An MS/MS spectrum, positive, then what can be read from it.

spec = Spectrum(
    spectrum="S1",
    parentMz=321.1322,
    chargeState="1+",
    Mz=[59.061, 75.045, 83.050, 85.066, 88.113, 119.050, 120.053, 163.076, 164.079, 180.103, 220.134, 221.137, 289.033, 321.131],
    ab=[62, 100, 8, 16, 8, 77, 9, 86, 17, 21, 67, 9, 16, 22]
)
Likely formula C15H22O6 ([M+Na]+, ion C15H22NaO6+). This ion alone may not settle the call. Confidence 0.91. RT 1.9 min.
Fragment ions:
- 321.131 = precursor
- 163.076 = C10H11O2+
- 119.050 = C8H7O+
- 85.066 = C5H9O+
- 83.050 = C5H7O+
- 75.045 = C3H7O2+

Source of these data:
Species: Homo sapiens
Mass spectrometer: Q-Exactive
Study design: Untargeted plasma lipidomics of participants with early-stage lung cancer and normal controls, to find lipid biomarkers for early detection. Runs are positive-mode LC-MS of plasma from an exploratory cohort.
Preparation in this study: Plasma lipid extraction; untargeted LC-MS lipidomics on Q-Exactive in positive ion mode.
Method: positive mode LC-MS, Q-Exactive
Clinical group: normal control
Material: plasma
Study: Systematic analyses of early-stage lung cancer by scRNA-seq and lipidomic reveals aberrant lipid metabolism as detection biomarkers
